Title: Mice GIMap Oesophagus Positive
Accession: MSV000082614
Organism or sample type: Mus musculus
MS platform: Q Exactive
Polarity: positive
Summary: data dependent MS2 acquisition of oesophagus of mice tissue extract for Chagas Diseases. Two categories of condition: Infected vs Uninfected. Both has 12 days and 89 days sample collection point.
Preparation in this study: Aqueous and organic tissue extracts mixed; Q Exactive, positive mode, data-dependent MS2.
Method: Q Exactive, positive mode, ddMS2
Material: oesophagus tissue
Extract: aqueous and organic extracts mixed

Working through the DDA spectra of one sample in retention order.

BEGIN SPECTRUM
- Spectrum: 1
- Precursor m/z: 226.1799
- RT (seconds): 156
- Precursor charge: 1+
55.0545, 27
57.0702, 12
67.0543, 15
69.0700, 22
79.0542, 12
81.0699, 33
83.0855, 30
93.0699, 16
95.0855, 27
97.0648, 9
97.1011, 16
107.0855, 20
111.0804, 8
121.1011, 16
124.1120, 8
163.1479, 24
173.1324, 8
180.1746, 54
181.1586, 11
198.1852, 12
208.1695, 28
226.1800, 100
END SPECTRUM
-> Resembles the [M+H-H2O]+ spectrum of FA 13:1;O2 (m/z 227.1642); the precursor differs by +HN -O. That gives C13H24NO2+. Most simply O replaced by NH (such as acid to amide), position undetermined. The formula is firmer than the structure.
Assigned peaks: 55.0545: C4H7+; 57.0702: C4H9+; 67.0543: C5H7+; 69.0700: C5H9+; 79.0542: C6H7+; 81.0699: C6H9+; 83.0855: C6H11+; 93.0699: C7H9+; 95.0855: C7H11+; 97.0648: C6H9O+; 97.1011: C7H13+; 107.0855: C8H11+; 111.0804: C7H11O+; 121.1011: C9H13+; 124.1120: C8H14N+; 163.1479: C12H19+; 180.1746: C12H22N+; 181.1586: C12H21O+; 226.1800: C13H24NO2+ (precursor)

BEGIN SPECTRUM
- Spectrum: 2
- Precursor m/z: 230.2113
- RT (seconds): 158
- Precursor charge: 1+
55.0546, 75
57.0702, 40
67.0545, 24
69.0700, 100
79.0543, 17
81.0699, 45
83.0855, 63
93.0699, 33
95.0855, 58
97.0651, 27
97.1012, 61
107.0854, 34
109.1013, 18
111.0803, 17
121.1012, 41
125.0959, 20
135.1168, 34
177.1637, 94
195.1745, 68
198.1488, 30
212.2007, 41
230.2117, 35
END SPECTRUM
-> Likely formula C13H27NO2 ([M+H]+, ion C13H28NO2+). Likely class: Fatty Acyls. (p = 0.82).
Possible structures for C13H27NO2 [M+H]+ (probability): NC(=O)CCCCCCCCCCCCO (in silico) 7%; 13-amino-tridecanoic acid, NCCCCCCCCCCCCC(=O)O 5%; 12-aminotridecanoic acid, CC(N)CCCCCCCCCCC(=O)O 5%; other 83%
Assigned peaks: 55.0546: C4H7+; 57.0702: C4H9+; 67.0545: C5H7+; 69.0700: C5H9+; 79.0543: C6H7+; 81.0699: C6H9+; 83.0855: C6H11+; 93.0699: C7H9+; 95.0855: C7H11+; 97.0651: C6H9O+; 97.1012: C7H13+; 107.0854: C8H11+; 109.1013: C8H13+; 111.0803: C7H11O+; 121.1012: C9H13+; 125.0959: C8H13O+; 135.1168: C10H15+; 177.1637: C13H21+; 195.1745: C13H23O+; 212.2007: C13H26NO+; 230.2117: C13H28NO2+ (precursor)

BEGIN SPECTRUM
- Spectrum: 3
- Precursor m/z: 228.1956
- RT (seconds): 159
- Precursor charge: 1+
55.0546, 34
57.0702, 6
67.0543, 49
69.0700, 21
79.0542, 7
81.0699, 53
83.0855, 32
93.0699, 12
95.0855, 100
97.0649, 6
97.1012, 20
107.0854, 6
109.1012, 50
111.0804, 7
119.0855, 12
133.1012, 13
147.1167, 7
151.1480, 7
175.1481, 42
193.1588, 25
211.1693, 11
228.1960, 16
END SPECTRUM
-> Ion formula C13H26NO2+; adduct and structure open. (p = 1.00).
Assigned peaks: 55.0546: C4H7+; 57.0702: C4H9+; 67.0543: C5H7+; 69.0700: C5H9+; 79.0542: C6H7+; 81.0699: C6H9+; 83.0855: C6H11+; 93.0699: C7H9+; 95.0855: C7H11+; 97.0649: C6H9O+; 97.1012: C7H13+; 107.0854: C8H11+; 109.1012: C8H13+; 111.0804: C7H11O+; 119.0855: C9H11+; 133.1012: C10H13+; 147.1167: C11H15+; 151.1480: C11H19+; 175.1481: C13H19+; 193.1588: C13H21O+; 211.1693: C13H23O2+; 228.1960: C13H26NO2+ (precursor)

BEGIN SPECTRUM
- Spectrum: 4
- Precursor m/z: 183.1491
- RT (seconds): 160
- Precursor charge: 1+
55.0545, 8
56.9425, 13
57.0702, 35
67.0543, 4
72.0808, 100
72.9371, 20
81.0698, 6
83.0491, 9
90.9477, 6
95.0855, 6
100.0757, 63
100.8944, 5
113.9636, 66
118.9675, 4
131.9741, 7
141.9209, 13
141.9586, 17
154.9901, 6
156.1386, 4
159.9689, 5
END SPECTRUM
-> Ion formula C10H19N2O+; adduct and structure open. (p = 1.00).
Assigned peaks: 55.0545: C4H7+; 57.0702: C4H9+; 67.0543: C5H7+; 72.0808: C4H10N+; 81.0698: C6H9+; 83.0491: C5H7O+; 95.0855: C7H11+; 100.0757: C5H10NO+; 156.1386: C9H18NO+

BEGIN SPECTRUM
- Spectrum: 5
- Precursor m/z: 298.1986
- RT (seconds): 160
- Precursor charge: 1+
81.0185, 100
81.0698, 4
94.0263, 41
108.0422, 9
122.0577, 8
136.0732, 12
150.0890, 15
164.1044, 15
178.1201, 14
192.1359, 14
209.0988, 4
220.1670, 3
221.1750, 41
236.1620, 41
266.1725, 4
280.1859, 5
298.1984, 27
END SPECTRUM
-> Ion formula C14H29NNaO4+; adduct and structure open. This ion alone may not settle the call. (p = 0.92).
Assigned peaks: 81.0185: CH5O4+; 94.0263: C3H5NNaO+; 108.0422: C4H7NNaO+; 122.0577: C5H9NNaO+; 136.0732: C6H11NNaO+; 150.0890: C7H13NNaO+; 164.1044: C8H15NNaO+; 178.1201: C9H17NNaO+; 192.1359: C10H19NNaO+; 221.1750: C11H25O4+; 236.1620: C12H23NNaO2+; 298.1984: C14H29NNaO4+ (precursor)

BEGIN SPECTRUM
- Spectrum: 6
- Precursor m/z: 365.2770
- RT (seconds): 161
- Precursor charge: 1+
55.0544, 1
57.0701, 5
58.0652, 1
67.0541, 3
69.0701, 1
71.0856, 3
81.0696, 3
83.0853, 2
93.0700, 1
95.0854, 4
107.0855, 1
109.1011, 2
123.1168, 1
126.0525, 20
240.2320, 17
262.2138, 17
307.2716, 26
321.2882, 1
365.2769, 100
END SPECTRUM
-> Lauramidopropyl betaine, CCCCCCCCCCCC(=O)NCCC[N+](C)(C)CC(=O)[O-] or a close isomer (C19H38N2O3, [M+Na]+). (p = 0.91).
Possible structures for C19H38N2O3 [M+Na]+ (probability): Lauramidopropyl betaine, CCCCCCCCCCCC(=O)NCCC[N+](C)(C)CC(=O)[O-] 91%; other 9%
Assigned peaks: 55.0544: C4H7+; 57.0701: C4H9+; 58.0652: C3H8N+; 67.0541: C5H7+; 69.0701: C5H9+; 71.0856: C5H11+; 81.0696: C6H9+; 83.0853: C6H11+; 95.0854: C7H11+; 107.0855: C8H11+; 109.1011: C8H13+; 123.1168: C9H15+; 126.0525: C4H9NNaO2+; 240.2320: C15H30NO+; 262.2138: C15H29NNaO+; 307.2716: C17H36N2NaO+; 365.2769: C19H38N2NaO3+ (precursor)

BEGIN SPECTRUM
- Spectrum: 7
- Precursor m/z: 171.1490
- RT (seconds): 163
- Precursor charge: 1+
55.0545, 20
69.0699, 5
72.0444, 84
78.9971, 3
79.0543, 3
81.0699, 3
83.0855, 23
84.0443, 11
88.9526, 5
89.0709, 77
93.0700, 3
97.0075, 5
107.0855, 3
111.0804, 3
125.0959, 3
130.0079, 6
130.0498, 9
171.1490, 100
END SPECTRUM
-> Likely formula C9H18N2O ([M+H]+, ion C9H19N2O+). (p = 0.91).
Possible structures for C9H18N2O [M+H]+ (probability): 3-Cyclohexyl-1,1-dimethylurea, CN(C)C(=O)NC1CCCCC1 32%; other 68%
Assigned peaks: 55.0545: C4H7+; 69.0699: C5H9+; 72.0444: C3H6NO+; 79.0543: C6H7+; 83.0855: C6H11+; 84.0443: C4H6NO+; 89.0709: C3H9N2O+; 125.0959: C8H13O+; 171.1490: C9H19N2O+ (precursor)

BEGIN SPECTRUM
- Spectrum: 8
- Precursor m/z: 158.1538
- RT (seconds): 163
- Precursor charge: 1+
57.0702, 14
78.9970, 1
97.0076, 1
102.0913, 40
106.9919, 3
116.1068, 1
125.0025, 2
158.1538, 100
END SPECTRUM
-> Likely formula C9H19NO ([M+H]+, ion C9H20NO+). (p = 0.95).
Assigned peaks: 57.0702: C4H9+; 102.0913: C5H12NO+; 158.1538: C9H20NO+ (precursor)

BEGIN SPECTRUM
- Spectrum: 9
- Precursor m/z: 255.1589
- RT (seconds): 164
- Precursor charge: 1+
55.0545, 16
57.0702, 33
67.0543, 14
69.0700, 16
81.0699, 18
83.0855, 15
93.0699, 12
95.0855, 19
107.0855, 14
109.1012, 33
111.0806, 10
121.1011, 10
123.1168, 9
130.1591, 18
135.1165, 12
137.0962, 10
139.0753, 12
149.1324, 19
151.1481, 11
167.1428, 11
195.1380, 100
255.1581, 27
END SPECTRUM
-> Ion formula C14H23O4+; adduct and structure open. (p = 0.99).
Assigned peaks: 55.0545: C4H7+; 57.0702: C4H9+; 67.0543: C5H7+; 69.0700: C5H9+; 81.0699: C6H9+; 83.0855: C6H11+; 93.0699: C7H9+; 95.0855: C7H11+; 107.0855: C8H11+; 109.1012: C8H13+; 111.0806: C7H11O+; 121.1011: C9H13+; 123.1168: C9H15+; 135.1165: C10H15+; 137.0962: C9H13O+; 139.0753: C8H11O2+; 149.1324: C11H17+; 151.1481: C11H19+; 167.1428: C11H19O+; 195.1380: C12H19O2+; 255.1581: C14H23O4+ (precursor)

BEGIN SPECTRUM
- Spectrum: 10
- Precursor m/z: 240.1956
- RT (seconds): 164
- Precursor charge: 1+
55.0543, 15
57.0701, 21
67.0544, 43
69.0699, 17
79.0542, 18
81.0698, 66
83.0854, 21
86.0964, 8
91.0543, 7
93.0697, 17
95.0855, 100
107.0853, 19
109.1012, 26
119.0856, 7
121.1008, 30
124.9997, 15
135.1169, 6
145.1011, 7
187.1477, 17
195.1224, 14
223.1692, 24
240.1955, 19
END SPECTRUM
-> Ion formula C14H26NO2+; adduct and structure open. (p = 0.99).
Assigned peaks: 55.0543: C4H7+; 57.0701: C4H9+; 67.0544: C5H7+; 69.0699: C5H9+; 79.0542: C6H7+; 81.0698: C6H9+; 83.0854: C6H11+; 91.0543: C7H7+; 93.0697: C7H9+; 95.0855: C7H11+; 107.0853: C8H11+; 109.1012: C8H13+; 119.0856: C9H11+; 121.1008: C9H13+; 135.1169: C10H15+; 145.1011: C11H13+; 187.1477: C14H19+; 223.1692: C14H23O2+; 240.1955: C14H26NO2+ (precursor)

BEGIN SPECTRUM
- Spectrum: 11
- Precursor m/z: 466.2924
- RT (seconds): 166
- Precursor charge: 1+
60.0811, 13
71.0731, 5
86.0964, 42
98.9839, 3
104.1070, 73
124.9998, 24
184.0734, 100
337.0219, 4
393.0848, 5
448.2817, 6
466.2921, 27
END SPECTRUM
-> Fragments are those of a lysophosphatidylcholine. Mass fits LPC 14:1, C22H44NO7P, as [M+H]+.
Assigned peaks: 60.0811: C3H10N+; 86.0964: C5H12N+; 104.1070: C5H14NO+; 124.9998: C2H6O4P+; 184.0734: C5H15NO4P+; 448.2817: C22H43NO6P+; 466.2921: C22H45NO7P+ (precursor)

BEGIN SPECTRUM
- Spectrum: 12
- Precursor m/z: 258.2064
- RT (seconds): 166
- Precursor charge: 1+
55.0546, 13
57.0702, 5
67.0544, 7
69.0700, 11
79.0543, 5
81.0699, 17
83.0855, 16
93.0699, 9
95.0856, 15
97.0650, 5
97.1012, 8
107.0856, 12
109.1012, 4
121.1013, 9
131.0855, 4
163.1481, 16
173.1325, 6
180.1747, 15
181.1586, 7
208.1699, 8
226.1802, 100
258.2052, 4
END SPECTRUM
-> Ion formula C14H28NO3+; adduct and structure open. Likely class: Fatty Acyls. (p = 1.00).
Assigned peaks: 55.0546: C4H7+; 57.0702: C4H9+; 67.0544: C5H7+; 69.0700: C5H9+; 79.0543: C6H7+; 81.0699: C6H9+; 83.0855: C6H11+; 93.0699: C7H9+; 95.0856: C7H11+; 97.0650: C6H9O+; 97.1012: C7H13+; 107.0856: C8H11+; 121.1013: C9H13+; 131.0855: C10H11+; 163.1481: C12H19+; 173.1325: C13H17+; 180.1747: C12H22N+; 181.1586: C12H21O+; 208.1699: C13H22NO+; 226.1802: C13H24NO2+; 258.2052: C14H28NO3+ (precursor)

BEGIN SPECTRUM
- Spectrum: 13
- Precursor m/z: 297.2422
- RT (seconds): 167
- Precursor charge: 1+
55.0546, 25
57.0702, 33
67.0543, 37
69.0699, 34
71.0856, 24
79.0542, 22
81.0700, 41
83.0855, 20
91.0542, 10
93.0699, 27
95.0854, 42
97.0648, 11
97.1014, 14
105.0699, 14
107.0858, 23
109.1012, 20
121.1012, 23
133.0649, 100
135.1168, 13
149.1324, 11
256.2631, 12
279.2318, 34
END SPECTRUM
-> Ion formula C18H33O3+; adduct and structure open. (p = 1.00).
Assigned peaks: 55.0546: C4H7+; 57.0702: C4H9+; 67.0543: C5H7+; 69.0699: C5H9+; 71.0856: C5H11+; 79.0542: C6H7+; 81.0700: C6H9+; 83.0855: C6H11+; 91.0542: C7H7+; 93.0699: C7H9+; 95.0854: C7H11+; 97.0648: C6H9O+; 97.1014: C7H13+; 105.0699: C8H9+; 107.0858: C8H11+; 109.1012: C8H13+; 121.1012: C9H13+; 133.0649: C9H9O+; 135.1168: C10H15+; 149.1324: C11H17+; 279.2318: C18H31O2+

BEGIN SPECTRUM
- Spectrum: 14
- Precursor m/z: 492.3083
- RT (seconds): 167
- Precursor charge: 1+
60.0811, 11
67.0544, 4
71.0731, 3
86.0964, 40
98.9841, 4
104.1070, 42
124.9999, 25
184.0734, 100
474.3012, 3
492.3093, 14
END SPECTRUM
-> [M+H]+ of LPC 16:2, C24H46NO7P (rule-based lipid annotation).
Assigned peaks: 60.0811: C3H10N+; 86.0964: C5H12N+; 104.1070: C5H14NO+; 124.9999: C2H6O4P+; 184.0734: C5H15NO4P+; 492.3093: C24H47NO7P+ (precursor)

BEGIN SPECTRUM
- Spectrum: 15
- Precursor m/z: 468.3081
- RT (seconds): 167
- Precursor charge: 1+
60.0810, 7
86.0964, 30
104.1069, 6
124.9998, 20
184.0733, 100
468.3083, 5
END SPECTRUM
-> Level 3: LPC 14:0 | C22H46NO7P | [M+H]+.
Assigned peaks: 60.0810: C3H10N+; 86.0964: C5H12N+; 104.1069: C5H14NO+; 124.9998: C2H6O4P+; 184.0733: C5H15NO4P+; 468.3083: C22H47NO7P+ (precursor)

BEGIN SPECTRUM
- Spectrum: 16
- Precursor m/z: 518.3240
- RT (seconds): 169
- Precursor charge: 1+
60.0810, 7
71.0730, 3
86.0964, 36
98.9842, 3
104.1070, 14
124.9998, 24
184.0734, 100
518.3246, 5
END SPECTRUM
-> Fragments are those of a lysophosphatidylcholine. Mass fits LPC 18:3, C26H48NO7P, as [M+H]+.
Assigned peaks: 60.0810: C3H10N+; 86.0964: C5H12N+; 104.1070: C5H14NO+; 124.9998: C2H6O4P+; 184.0734: C5H15NO4P+; 518.3246: C26H49NO7P+ (precursor)

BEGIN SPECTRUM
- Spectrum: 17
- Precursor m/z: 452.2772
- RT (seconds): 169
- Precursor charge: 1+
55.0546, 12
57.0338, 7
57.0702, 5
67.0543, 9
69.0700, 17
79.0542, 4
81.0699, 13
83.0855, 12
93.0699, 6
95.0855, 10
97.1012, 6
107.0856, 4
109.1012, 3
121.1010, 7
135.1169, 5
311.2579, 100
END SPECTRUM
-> Fragments are those of a lysophosphatidylethanolamine. Mass fits LPE 16:1, C21H42NO7P, as [M+H]+. The chain is known only by its carbons and double bonds.
Assigned peaks: 55.0546: C4H7+; 57.0338: C3H5O+; 57.0702: C4H9+; 67.0543: C5H7+; 69.0700: C5H9+; 79.0542: C6H7+; 81.0699: C6H9+; 83.0855: C6H11+; 93.0699: C7H9+; 95.0855: C7H11+; 97.1012: C7H13+; 121.1010: C9H13+; 135.1169: C10H15+; 311.2579: C19H35O3+

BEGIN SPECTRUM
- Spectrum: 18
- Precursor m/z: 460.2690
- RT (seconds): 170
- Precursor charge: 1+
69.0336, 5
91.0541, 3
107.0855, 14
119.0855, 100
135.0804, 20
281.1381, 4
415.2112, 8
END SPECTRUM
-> Formula only (level 4): ion C26H38NO6+; adduct uncertain.
Assigned peaks: 69.0336: C4H5O+; 107.0855: C8H11+; 119.0855: C9H11+; 135.0804: C9H11O+; 415.2112: C24H31O6+

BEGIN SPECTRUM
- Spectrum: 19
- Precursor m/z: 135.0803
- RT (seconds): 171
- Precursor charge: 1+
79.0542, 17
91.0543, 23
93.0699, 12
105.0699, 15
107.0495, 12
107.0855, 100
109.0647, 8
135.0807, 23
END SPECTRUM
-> Ion formula C9H11O+; adduct and structure open. (p = 1.00).
Assigned peaks: 79.0542: C6H7+; 91.0543: C7H7+; 93.0699: C7H9+; 105.0699: C8H9+; 107.0495: C7H7O+; 107.0855: C8H11+; 109.0647: C7H9O+; 135.0807: C9H11O+ (precursor)

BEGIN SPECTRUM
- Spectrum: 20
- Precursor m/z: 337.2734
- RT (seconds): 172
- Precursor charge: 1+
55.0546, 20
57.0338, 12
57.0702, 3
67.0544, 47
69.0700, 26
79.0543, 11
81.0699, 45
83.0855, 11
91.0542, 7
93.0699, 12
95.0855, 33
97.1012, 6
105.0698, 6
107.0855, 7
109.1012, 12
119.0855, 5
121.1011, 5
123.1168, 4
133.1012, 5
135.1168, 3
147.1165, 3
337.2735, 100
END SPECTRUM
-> Ion formula C21H37O3+; adduct and structure open. Possibly formed in the source. (p = 1.00).
Assigned peaks: 55.0546: C4H7+; 57.0338: C3H5O+; 57.0702: C4H9+; 67.0544: C5H7+; 69.0700: C5H9+; 79.0543: C6H7+; 81.0699: C6H9+; 83.0855: C6H11+; 91.0542: C7H7+; 93.0699: C7H9+; 95.0855: C7H11+; 97.1012: C7H13+; 105.0698: C8H9+; 107.0855: C8H11+; 109.1012: C8H13+; 119.0855: C9H11+; 121.1011: C9H13+; 123.1168: C9H15+; 133.1012: C10H13+; 135.1168: C10H15+; 147.1165: C11H15+; 337.2735: C21H37O3+ (precursor)
